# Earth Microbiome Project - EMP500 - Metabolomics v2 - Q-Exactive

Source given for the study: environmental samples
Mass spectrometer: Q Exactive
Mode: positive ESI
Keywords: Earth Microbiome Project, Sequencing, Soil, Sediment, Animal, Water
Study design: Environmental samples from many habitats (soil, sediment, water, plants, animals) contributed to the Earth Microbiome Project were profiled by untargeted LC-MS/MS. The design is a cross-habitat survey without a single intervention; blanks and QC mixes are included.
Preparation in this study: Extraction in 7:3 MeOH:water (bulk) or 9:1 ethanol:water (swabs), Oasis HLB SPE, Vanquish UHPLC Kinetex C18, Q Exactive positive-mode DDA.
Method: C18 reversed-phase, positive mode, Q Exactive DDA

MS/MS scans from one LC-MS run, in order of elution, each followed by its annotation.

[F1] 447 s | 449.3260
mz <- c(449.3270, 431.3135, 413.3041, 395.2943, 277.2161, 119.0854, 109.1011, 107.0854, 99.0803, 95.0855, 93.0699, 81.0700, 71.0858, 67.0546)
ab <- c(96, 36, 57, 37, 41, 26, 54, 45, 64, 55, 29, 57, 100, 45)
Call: The ion is C27H45O5+. Confidence 0.99.
Annotated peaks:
67.0546: C5H7+
71.0858: C5H11+
81.0700: C6H9+
93.0699: C7H9+
95.0855: C7H11+
99.0803: C6H11O+
107.0854: C8H11+
109.1011: C8H13+
119.0854: C9H11+
277.2161: C18H29O2+ (C9H16O3 lost)
395.2943: C27H39O2+ (3 H2O lost)
413.3041: C27H41O3+ (2 H2O lost)
449.3270: C27H45O5+ (precursor)

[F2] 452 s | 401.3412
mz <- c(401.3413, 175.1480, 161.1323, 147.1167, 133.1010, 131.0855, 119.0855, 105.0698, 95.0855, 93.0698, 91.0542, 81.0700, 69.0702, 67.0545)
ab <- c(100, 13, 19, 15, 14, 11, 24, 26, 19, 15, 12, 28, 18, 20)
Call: The ion is C27H45O2+. Confidence 0.98.
Annotated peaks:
67.0545: C5H7+
69.0702: C5H9+
81.0700: C6H9+
91.0542: C7H7+
93.0698: C7H9+
95.0855: C7H11+
105.0698: C8H9+
119.0855: C9H11+
131.0855: C10H11+
133.1010: C10H13+
147.1167: C11H15+
161.1323: C12H17+
175.1480: C13H19+
401.3413: C27H45O2+ (precursor)

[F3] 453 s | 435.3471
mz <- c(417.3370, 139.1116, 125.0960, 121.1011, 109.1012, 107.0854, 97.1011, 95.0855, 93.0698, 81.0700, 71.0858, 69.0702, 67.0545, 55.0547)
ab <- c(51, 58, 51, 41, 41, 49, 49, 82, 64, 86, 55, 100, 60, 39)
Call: The ion is C27H47O4+. Confidence 0.97.
Annotated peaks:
55.0547: C4H7+
67.0545: C5H7+
69.0702: C5H9+
71.0858: C5H11+
81.0700: C6H9+
93.0698: C7H9+
95.0855: C7H11+
97.1011: C7H13+
107.0854: C8H11+
109.1012: C8H13+
125.0960: C8H13O+
139.1116: C9H15O+
417.3370: C27H45O3+ (H2O lost)

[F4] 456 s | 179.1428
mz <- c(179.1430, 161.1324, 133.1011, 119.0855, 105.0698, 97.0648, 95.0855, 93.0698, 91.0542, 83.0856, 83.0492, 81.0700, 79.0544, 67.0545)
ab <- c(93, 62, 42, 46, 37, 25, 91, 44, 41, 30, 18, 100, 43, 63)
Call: The ion is C12H19O+. Confidence 1.00.
Annotated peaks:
67.0545: C5H7+ (C7H12O lost)
79.0544: C6H7+ (C6H12O lost)
81.0700: C6H9+ (C6H10O lost)
83.0492: C5H7O+ (C7H12 lost)
83.0856: C6H11+ (C6H8O lost)
91.0542: C7H7+ (C5H12O lost)
93.0698: C7H9+ (C5H10O lost)
95.0855: C7H11+ (C5H8O lost)
97.0648: C6H9O+ (C6H10 lost)
105.0698: C8H9+ (C4H10O lost)
119.0855: C9H11+ (C3H8O lost)
133.1011: C10H13+ (C2H6O lost)
161.1324: C12H17+ (H2O lost)
179.1430: C12H19O+ (precursor)

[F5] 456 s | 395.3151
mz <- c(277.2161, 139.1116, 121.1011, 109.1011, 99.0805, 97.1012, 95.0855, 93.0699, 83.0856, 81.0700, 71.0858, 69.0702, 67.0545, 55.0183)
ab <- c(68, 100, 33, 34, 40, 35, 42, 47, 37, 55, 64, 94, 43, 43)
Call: The ion is C24H43O4+. Confidence 0.94.
Annotated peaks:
55.0183: C3H3O+
67.0545: C5H7+
69.0702: C5H9+
71.0858: C5H11+
81.0700: C6H9+
83.0856: C6H11+
93.0699: C7H9+
95.0855: C7H11+
97.1012: C7H13+
99.0805: C6H11O+
109.1011: C8H13+
139.1116: C9H15O+
277.2161: C18H29O2+ (C6H14O2 lost)

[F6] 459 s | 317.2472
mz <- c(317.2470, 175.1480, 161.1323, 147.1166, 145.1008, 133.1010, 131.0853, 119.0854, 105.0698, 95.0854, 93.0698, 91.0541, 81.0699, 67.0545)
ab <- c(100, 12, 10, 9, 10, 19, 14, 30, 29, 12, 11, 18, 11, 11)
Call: The ion is C21H33O2+. Confidence 1.00.
Annotated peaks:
67.0545: C5H7+
81.0699: C6H9+
91.0541: C7H7+
93.0698: C7H9+
95.0854: C7H11+
105.0698: C8H9+
119.0854: C9H11+ (C12H22O2 lost)
131.0853: C10H11+ (C11H22O2 lost)
133.1010: C10H13+ (C11H20O2 lost)
145.1008: C11H13+ (C10H20O2 lost)
147.1166: C11H15+ (C10H18O2 lost)
161.1323: C12H17+ (C9H16O2 lost)
175.1480: C13H19+ (C8H14O2 lost)
317.2470: C21H33O2+ (precursor)

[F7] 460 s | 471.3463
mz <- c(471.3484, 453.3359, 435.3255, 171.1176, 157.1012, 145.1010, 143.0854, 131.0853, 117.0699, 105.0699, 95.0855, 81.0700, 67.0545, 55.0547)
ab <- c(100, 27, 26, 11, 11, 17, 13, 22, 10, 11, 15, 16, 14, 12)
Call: The ion is C30H47O4+. Confidence 1.00.
Annotated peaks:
55.0547: C4H7+
67.0545: C5H7+
81.0700: C6H9+
95.0855: C7H11+
105.0699: C8H9+
117.0699: C9H9+
131.0853: C10H11+
143.0854: C11H11+
145.1010: C11H13+
157.1012: C12H13+
171.1176: C13H15+
435.3255: C30H43O2+ (2 H2O lost)
453.3359: C30H45O3+ (H2O lost)
471.3484: C30H47O4+ (precursor)

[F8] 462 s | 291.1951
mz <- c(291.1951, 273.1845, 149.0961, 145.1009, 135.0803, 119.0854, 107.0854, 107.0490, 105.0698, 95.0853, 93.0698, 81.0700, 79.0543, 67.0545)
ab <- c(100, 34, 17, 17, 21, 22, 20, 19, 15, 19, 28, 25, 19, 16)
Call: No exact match. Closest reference: FA 18:4;O ([M+H-H2O]+ 275.2006), shifted by +15.9949 (+O). That gives C18H27O3+. Likely change: an extra oxygen (hydroxylated or oxidized form). The scaffold is a hypothesis.
Annotated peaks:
67.0545: C5H7+
79.0543: C6H7+
81.0700: C6H9+
93.0698: C7H9+ (C11H18O3 lost)
95.0853: C7H11+ (C11H16O3 lost)
105.0698: C8H9+ (C10H18O3 lost)
107.0490: C7H7O+ (C11H20O2 lost)
107.0854: C8H11+ (C10H16O3 lost)
119.0854: C9H11+ (C9H16O3 lost)
135.0803: C9H11O+ (C9H16O2 lost)
145.1009: C11H13+ (C7H14O3 lost)
149.0961: C10H13O+ (C8H14O2 lost)
273.1845: C18H25O2+ (H2O lost)
291.1951: C18H27O3+ (precursor)

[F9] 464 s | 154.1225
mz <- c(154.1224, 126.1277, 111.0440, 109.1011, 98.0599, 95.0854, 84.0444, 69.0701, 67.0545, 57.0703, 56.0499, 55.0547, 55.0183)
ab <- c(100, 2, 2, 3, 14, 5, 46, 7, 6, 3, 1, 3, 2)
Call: The ion is C9H16NO+. Confidence 1.00.
Annotated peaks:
55.0183: C3H3O+ (C6H13N lost)
55.0547: C4H7+ (C5H9NO lost)
57.0703: C4H9+ (C5H7NO lost)
67.0545: C5H7+ (C4H9NO lost)
69.0701: C5H9+ (C4H7NO lost)
84.0444: C4H6NO+ (C5H10 lost)
95.0854: C7H11+ (C2H5NO lost)
98.0599: C5H8NO+ (C4H8 lost)
109.1011: C8H13+ (CH3NO lost)
126.1277: C8H16N+ (CO lost)
154.1224: C9H16NO+ (precursor)

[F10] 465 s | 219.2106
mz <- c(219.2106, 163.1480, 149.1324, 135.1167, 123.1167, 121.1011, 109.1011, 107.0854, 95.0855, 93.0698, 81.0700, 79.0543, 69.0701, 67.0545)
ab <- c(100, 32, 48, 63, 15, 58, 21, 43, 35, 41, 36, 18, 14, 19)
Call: The ion is C16H27+. Confidence 1.00.
Annotated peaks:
67.0545: C5H7+ (C11H20 lost)
69.0701: C5H9+ (C11H18 lost)
79.0543: C6H7+ (C10H20 lost)
81.0700: C6H9+ (C10H18 lost)
93.0698: C7H9+ (C9H18 lost)
95.0855: C7H11+ (C9H16 lost)
107.0854: C8H11+ (C8H16 lost)
109.1011: C8H13+ (C8H14 lost)
123.1167: C9H15+ (C7H12 lost)
135.1167: C10H15+ (C6H12 lost)
149.1324: C11H17+ (C5H10 lost)
163.1480: C12H19+ (C4H8 lost)
219.2106: C16H27+ (precursor)

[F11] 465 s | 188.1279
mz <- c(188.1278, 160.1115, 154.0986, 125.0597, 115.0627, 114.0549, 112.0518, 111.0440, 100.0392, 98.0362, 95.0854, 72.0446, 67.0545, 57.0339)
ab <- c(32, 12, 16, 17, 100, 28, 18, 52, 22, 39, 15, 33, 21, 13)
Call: Ion formula probably C9H18NO3+. Another ion of the same compound would help confirm this. Confidence 0.73.
Annotated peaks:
57.0339: C3H5O+ (C6H13NO2 lost)
67.0545: C5H7+ (C4H11NO3 lost)
72.0446: C3H6NO+ (C6H12O2 lost)
95.0854: C7H11+ (C2H7NO3 lost)
100.0392: C4H6NO2+ (C5H12O lost)
111.0440: C6H7O2+ (C3H11NO lost)
114.0549: C5H8NO2+ (C4H10O lost)
125.0597: C7H9O2+ (C2H9NO lost)
188.1278: C9H18NO3+ (precursor)

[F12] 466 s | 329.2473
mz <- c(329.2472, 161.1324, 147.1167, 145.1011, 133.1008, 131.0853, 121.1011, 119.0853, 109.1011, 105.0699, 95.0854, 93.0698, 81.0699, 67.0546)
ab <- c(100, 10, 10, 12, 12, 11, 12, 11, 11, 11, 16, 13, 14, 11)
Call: The ion is C22H33O2+. Class: Fatty Acyls. Confidence 1.00.
Annotated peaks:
67.0546: C5H7+
81.0699: C6H9+
93.0698: C7H9+
95.0854: C7H11+
105.0699: C8H9+
109.1011: C8H13+
119.0853: C9H11+
131.0853: C10H11+ (C12H22O2 lost)
133.1008: C10H13+ (C12H20O2 lost)
145.1011: C11H13+ (C11H20O2 lost)
147.1167: C11H15+ (C11H18O2 lost)
161.1324: C12H17+ (C10H16O2 lost)
329.2472: C22H33O2+ (precursor)

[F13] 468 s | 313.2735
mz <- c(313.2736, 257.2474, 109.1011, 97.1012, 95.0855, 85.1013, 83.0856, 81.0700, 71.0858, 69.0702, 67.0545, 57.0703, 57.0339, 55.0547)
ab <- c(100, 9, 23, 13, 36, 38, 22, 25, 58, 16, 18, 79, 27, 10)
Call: The ion is C19H37O3+. Class: Glycerolipids. Confidence 1.00.
Annotated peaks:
55.0547: C4H7+
57.0339: C3H5O+
57.0703: C4H9+
67.0545: C5H7+
69.0702: C5H9+
71.0858: C5H11+
81.0700: C6H9+
83.0856: C6H11+
85.1013: C6H13+
95.0855: C7H11+
97.1012: C7H13+
109.1011: C8H13+
257.2474: C16H33O2+ (C3H4O lost)
313.2736: C19H37O3+ (precursor)

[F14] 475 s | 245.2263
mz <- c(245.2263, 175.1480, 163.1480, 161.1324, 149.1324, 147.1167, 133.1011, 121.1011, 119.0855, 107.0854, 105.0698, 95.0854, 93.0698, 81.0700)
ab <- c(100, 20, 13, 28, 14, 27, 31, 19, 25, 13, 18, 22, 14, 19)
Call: The ion is C18H29+. Confidence 1.00.
Annotated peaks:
81.0700: C6H9+ (C12H20 lost)
93.0698: C7H9+ (C11H20 lost)
95.0854: C7H11+ (C11H18 lost)
105.0698: C8H9+ (C10H20 lost)
107.0854: C8H11+ (C10H18 lost)
119.0855: C9H11+ (C9H18 lost)
133.1011: C10H13+ (C8H16 lost)
147.1167: C11H15+ (C7H14 lost)
149.1324: C11H17+ (C7H12 lost)
161.1324: C12H17+ (C6H12 lost)
163.1480: C12H19+ (C6H10 lost)
175.1480: C13H19+ (C5H10 lost)
245.2263: C18H29+ (precursor)

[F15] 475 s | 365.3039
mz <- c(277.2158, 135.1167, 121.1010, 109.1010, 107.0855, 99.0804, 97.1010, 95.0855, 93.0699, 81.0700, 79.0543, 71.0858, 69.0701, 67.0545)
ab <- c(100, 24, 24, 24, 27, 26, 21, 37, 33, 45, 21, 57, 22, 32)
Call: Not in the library, but it fragments like FA 18:2;O offset by +68.0626 = +C5H8. That gives C23H40O3 ([M+H]+). Treat the relationship as a lead only.
Annotated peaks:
67.0545: C5H7+
69.0701: C5H9+
71.0858: C5H11+
79.0543: C6H7+
81.0700: C6H9+
93.0699: C7H9+
95.0855: C7H11+
97.1010: C7H13+
99.0804: C6H11O+
107.0855: C8H11+
109.1010: C8H13+
135.1167: C10H15+

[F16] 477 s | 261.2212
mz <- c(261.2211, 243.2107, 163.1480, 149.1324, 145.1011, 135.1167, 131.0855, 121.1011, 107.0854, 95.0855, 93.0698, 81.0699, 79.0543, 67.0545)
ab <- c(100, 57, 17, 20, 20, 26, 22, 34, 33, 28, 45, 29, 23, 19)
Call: The ion is C18H29O+. Confidence 1.00.
Annotated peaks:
67.0545: C5H7+ (C13H22O lost)
79.0543: C6H7+ (C12H22O lost)
81.0699: C6H9+ (C12H20O lost)
93.0698: C7H9+ (C11H20O lost)
95.0855: C7H11+ (C11H18O lost)
107.0854: C8H11+ (C10H18O lost)
131.0855: C10H11+ (C8H18O lost)
135.1167: C10H15+ (C8H14O lost)
145.1011: C11H13+ (C7H16O lost)
149.1324: C11H17+ (C7H12O lost)
163.1480: C12H19+ (C6H10O lost)
243.2107: C18H27+ (H2O lost)
261.2211: C18H29O+ (precursor)

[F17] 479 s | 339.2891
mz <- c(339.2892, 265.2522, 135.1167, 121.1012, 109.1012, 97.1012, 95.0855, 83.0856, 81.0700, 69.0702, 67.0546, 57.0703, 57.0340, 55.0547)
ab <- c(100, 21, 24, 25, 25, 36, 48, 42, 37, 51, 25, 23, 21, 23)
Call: Likely formula C21H40O4 ([M+H-H2O]+, ion C21H39O3+). Class: Glycerolipids. Confidence 0.97.
Annotated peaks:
55.0547: C4H7+
57.0340: C3H5O+
57.0703: C4H9+
67.0546: C5H7+
69.0702: C5H9+
81.0700: C6H9+
83.0856: C6H11+
95.0855: C7H11+
97.1012: C7H13+
109.1012: C8H13+
135.1167: C10H15+
265.2522: C18H33O+ (C3H6O2 lost)
339.2892: C21H39O3+ (precursor)

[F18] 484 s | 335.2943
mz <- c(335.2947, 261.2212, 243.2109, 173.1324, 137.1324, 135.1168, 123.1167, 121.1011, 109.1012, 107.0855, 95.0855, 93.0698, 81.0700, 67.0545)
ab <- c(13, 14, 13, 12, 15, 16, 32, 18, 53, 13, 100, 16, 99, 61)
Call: The ion is C22H39O2+. Confidence 1.00.
Annotated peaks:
67.0545: C5H7+
81.0700: C6H9+
93.0698: C7H9+
95.0855: C7H11+
107.0855: C8H11+
109.1012: C8H13+
123.1167: C9H15+
135.1168: C10H15+
137.1324: C10H17+ (C12H22O2 lost)
173.1324: C13H17+ (C9H22O2 lost)
261.2212: C18H29O+ (C4H10O lost)
335.2947: C22H39O2+ (precursor)

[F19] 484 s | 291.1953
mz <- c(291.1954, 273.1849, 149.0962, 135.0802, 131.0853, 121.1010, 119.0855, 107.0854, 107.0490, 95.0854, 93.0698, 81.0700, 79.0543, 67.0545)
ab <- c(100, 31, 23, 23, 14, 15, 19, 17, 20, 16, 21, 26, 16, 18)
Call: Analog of FA 18:4;O; mass difference -2.0157, -H2. Ion C18H27O3+, neutral C18H26O3. The formula is firmer than the structure.
Annotated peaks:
67.0545: C5H7+
79.0543: C6H7+
81.0700: C6H9+
93.0698: C7H9+ (C11H18O3 lost)
95.0854: C7H11+ (C11H16O3 lost)
107.0490: C7H7O+ (C11H20O2 lost)
107.0854: C8H11+ (C10H16O3 lost)
119.0855: C9H11+ (C9H16O3 lost)
131.0853: C10H11+ (C8H16O3 lost)
135.0802: C9H11O+ (C9H16O2 lost)
149.0962: C10H13O+ (C8H14O2 lost)
273.1849: C18H25O2+ (H2O lost)
291.1954: C18H27O3+ (precursor)

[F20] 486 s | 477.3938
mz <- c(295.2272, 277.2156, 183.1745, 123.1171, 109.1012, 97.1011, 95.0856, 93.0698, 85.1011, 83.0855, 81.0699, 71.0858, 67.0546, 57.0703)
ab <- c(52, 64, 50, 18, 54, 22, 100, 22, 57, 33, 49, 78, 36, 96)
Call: The ion is C30H53O4+. Confidence 1.00.
Annotated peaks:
57.0703: C4H9+
67.0546: C5H7+
71.0858: C5H11+
81.0699: C6H9+
83.0855: C6H11+
85.1011: C6H13+
93.0698: C7H9+
95.0856: C7H11+
97.1011: C7H13+
109.1012: C8H13+
123.1171: C9H15+
183.1745: C12H23O+
277.2156: C18H29O2+
295.2272: C18H31O3+ (C12H22O lost)

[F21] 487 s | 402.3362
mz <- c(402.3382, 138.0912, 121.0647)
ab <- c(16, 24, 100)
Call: Likely formula C26H43NO2 ([M+H]+, ion C26H44NO2+). Class: Phenols. Confidence 0.94.
Annotated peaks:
121.0647: C8H9O+
138.0912: C8H12NO+
402.3382: C26H44NO2+ (precursor)

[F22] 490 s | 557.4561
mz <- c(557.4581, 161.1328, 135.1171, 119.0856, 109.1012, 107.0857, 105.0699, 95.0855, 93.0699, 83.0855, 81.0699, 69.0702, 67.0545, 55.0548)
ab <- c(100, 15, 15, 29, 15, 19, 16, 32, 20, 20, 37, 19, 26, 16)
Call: The ion is C36H61O4+. Class: Fatty Acyls. Confidence 1.00.
Annotated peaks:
55.0548: C4H7+
67.0545: C5H7+
69.0702: C5H9+
81.0699: C6H9+
83.0855: C6H11+
93.0699: C7H9+
95.0855: C7H11+
105.0699: C8H9+
107.0857: C8H11+
109.1012: C8H13+
119.0856: C9H11+
135.1171: C10H15+
161.1328: C12H17+
557.4581: C36H61O4+ (precursor)

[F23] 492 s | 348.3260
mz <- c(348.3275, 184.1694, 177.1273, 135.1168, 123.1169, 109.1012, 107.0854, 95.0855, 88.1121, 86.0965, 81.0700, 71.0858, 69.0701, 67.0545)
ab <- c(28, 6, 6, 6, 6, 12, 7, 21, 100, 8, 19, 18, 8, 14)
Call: The ion is C23H42NO+. Class: Fatty Acyls. Confidence 1.00.
Annotated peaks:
67.0545: C5H7+
69.0701: C5H9+
71.0858: C5H11+
81.0700: C6H9+
86.0965: C5H12N+
88.1121: C5H14N+
95.0855: C7H11+
107.0854: C8H11+
109.1012: C8H13+
123.1169: C9H15+
135.1168: C10H15+
177.1273: C12H17O+ (C11H25N lost)
184.1694: C11H22NO+ (C12H20 lost)
348.3275: C23H42NO+ (precursor)

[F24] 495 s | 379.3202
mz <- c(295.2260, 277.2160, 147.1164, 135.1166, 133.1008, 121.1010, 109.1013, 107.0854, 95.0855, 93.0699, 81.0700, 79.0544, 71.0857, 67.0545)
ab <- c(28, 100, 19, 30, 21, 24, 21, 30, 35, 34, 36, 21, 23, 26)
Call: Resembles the [M+H]+ spectrum of FA 18:3;O (m/z 295.2268); the precursor differs by +C6H12. Formula C24H42O3, [M+H]+. Most simply C6H12 more (longer chain), position undetermined. The link is tentative.
Annotated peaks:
67.0545: C5H7+
71.0857: C5H11+
79.0544: C6H7+
81.0700: C6H9+
93.0699: C7H9+
95.0855: C7H11+
107.0854: C8H11+
109.1013: C8H13+
133.1008: C10H13+
135.1166: C10H15+
147.1164: C11H15+
277.2160: C18H29O2+ (C6H14O lost)

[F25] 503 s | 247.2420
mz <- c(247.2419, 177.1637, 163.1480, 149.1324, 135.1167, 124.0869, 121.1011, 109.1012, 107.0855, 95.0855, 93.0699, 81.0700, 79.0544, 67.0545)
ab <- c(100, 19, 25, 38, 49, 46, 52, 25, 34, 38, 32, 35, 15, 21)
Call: The ion is C18H31+. Confidence 1.00.
Annotated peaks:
67.0545: C5H7+ (C13H24 lost)
79.0544: C6H7+ (C12H24 lost)
81.0700: C6H9+ (C12H22 lost)
93.0699: C7H9+ (C11H22 lost)
95.0855: C7H11+ (C11H20 lost)
107.0855: C8H11+ (C10H20 lost)
109.1012: C8H13+ (C10H18 lost)
135.1167: C10H15+ (C8H16 lost)
149.1324: C11H17+ (C7H14 lost)
163.1480: C12H19+ (C6H12 lost)
177.1637: C13H21+ (C5H10 lost)
247.2419: C18H31+ (precursor)

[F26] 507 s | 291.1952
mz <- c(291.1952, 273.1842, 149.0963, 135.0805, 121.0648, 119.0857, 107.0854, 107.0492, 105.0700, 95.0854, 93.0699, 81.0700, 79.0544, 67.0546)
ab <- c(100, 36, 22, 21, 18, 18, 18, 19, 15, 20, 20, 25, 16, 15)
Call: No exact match. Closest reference: 8-[3-oxo-2-[(E)-pent-2-enyl]cyclopenten-1-yl]octanoic acid, CCC=CCC1=C(CCCCCCCC(=O)O)CCC1=O ([M+H]+ 293.2111), shifted by -2.0157 (-H2). Formula C18H26O3, [M+H]+. Suggests two fewer hydrogens (one more ring or double bond). The link is tentative.
Annotated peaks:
79.0544: C6H7+
81.0700: C6H9+
93.0699: C7H9+ (C11H18O3 lost)
95.0854: C7H11+ (C11H16O3 lost)
105.0700: C8H9+ (C10H18O3 lost)
107.0492: C7H7O+ (C11H20O2 lost)
107.0854: C8H11+ (C10H16O3 lost)
119.0857: C9H11+ (C9H16O3 lost)
121.0648: C8H9O+ (C10H18O2 lost)
135.0805: C9H11O+ (C9H16O2 lost)
149.0963: C10H13O+ (C8H14O2 lost)
273.1842: C18H25O2+ (H2O lost)
291.1952: C18H27O3+ (precursor)

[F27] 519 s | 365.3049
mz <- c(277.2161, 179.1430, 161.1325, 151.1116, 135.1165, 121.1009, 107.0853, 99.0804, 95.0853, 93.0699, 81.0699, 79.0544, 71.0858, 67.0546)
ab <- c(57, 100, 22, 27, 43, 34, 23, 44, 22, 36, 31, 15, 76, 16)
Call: Ion formula probably C23H41O3+. Confidence 0.69.
Annotated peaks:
67.0546: C5H7+
71.0858: C5H11+
79.0544: C6H7+
81.0699: C6H9+
93.0699: C7H9+
95.0853: C7H11+
99.0804: C6H11O+
107.0853: C8H11+
135.1165: C10H15+
151.1116: C10H15O+
161.1325: C12H17+
179.1430: C12H19O+ (C11H22O2 lost)
277.2161: C18H29O2+ (C5H12O lost)

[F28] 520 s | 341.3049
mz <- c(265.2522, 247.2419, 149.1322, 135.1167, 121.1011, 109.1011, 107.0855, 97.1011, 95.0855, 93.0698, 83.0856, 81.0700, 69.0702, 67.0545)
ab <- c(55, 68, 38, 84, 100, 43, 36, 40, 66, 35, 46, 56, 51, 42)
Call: The ion is C21H41O3+. Class: Fatty Acyls. Confidence 1.00.
Annotated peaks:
67.0545: C5H7+
69.0702: C5H9+
81.0700: C6H9+
83.0856: C6H11+
93.0698: C7H9+
95.0855: C7H11+
97.1011: C7H13+
107.0855: C8H11+
109.1011: C8H13+
135.1167: C10H15+
149.1322: C11H17+ (C10H24O3 lost)
247.2419: C18H31+ (C3H10O3 lost)
265.2522: C18H33O+ (C3H8O2 lost)

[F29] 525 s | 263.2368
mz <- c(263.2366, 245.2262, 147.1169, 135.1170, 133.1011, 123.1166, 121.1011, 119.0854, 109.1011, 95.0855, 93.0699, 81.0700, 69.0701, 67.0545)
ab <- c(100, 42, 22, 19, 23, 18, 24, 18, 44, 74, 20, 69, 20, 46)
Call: The ion is C18H31O+. Class: Fatty Acyls. Confidence 1.00.
Annotated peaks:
67.0545: C5H7+ (C13H24O lost)
69.0701: C5H9+ (C13H22O lost)
81.0700: C6H9+ (C12H22O lost)
93.0699: C7H9+ (C11H22O lost)
95.0855: C7H11+ (C11H20O lost)
109.1011: C8H13+ (C10H18O lost)
119.0854: C9H11+ (C9H20O lost)
123.1166: C9H15+ (C9H16O lost)
133.1011: C10H13+ (C8H18O lost)
135.1170: C10H15+ (C8H16O lost)
147.1169: C11H15+ (C7H16O lost)
245.2262: C18H29+ (H2O lost)
263.2366: C18H31O+ (precursor)

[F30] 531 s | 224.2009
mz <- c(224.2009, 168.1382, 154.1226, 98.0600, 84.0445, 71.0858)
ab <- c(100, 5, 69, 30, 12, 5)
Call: Likely formula C14H25NO ([M+H]+, ion C14H26NO+). Confidence 0.97.
Annotated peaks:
71.0858: C5H11+ (C9H15NO lost)
84.0445: C4H6NO+ (C10H20 lost)
98.0600: C5H8NO+ (C9H18 lost)
154.1226: C9H16NO+ (C5H10 lost)
168.1382: C10H18NO+ (C4H8 lost)
224.2009: C14H26NO+ (precursor)

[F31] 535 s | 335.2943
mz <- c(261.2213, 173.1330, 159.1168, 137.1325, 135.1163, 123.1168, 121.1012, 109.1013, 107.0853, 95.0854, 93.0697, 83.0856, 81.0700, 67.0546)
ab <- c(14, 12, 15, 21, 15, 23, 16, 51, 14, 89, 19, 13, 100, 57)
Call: The ion is C22H39O2+. Confidence 1.00.
Annotated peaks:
67.0546: C5H7+
81.0700: C6H9+
83.0856: C6H11+
93.0697: C7H9+
95.0854: C7H11+
107.0853: C8H11+
109.1013: C8H13+
123.1168: C9H15+
135.1163: C10H15+
137.1325: C10H17+ (C12H22O2 lost)
159.1168: C12H15+ (C10H24O2 lost)
173.1330: C13H17+ (C9H22O2 lost)
261.2213: C18H29O+ (C4H10O lost)

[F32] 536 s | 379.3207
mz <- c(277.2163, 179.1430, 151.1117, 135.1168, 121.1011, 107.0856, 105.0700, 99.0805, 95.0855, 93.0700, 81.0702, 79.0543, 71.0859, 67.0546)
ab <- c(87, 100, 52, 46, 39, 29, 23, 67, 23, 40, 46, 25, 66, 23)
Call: The ion is C24H43O3+. Confidence 0.99.
Annotated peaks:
67.0546: C5H7+
71.0859: C5H11+
79.0543: C6H7+
81.0702: C6H9+
93.0700: C7H9+
95.0855: C7H11+
99.0805: C6H11O+
105.0700: C8H9+
107.0856: C8H11+
135.1168: C10H15+
151.1117: C10H15O+
179.1430: C12H19O+
277.2163: C18H29O2+ (C6H14O lost)

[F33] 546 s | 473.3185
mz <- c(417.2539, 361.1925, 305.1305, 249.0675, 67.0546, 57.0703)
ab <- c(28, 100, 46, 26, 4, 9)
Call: Likely formula C29H45O3P ([M+H]+, ion C29H46O3P+). Confidence 0.91.
Candidates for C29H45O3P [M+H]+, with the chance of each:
CC(C)(C)c1ccc(OP(C)(=O)Oc2ccc(C(C)(C)C)cc2C(C)(C)C)c(C(C)(C)C)c1: 0.25
bis(2,4-ditert-butylphenyl) methyl phosphite, COP(Oc1ccc(C(C)(C)C)cc1C(C)(C)C)Oc1ccc(C(C)(C)C)cc1C(C)(C)C: 0.14
Cc1cc(C(C)(C)C)c(OP(O)Oc2ccc(C(C)(C)C)cc2C(C)(C)C)c(C(C)(C)C)c1: 0.11
none of these: 0.50
Annotated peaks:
57.0703: C4H9+
67.0546: C5H7+
249.0675: C13H14O3P+
305.1305: C17H22O3P+ (C12H24 lost)
361.1925: C21H30O3P+ (C8H16 lost)
417.2539: C25H38O3P+ (C4H8 lost)
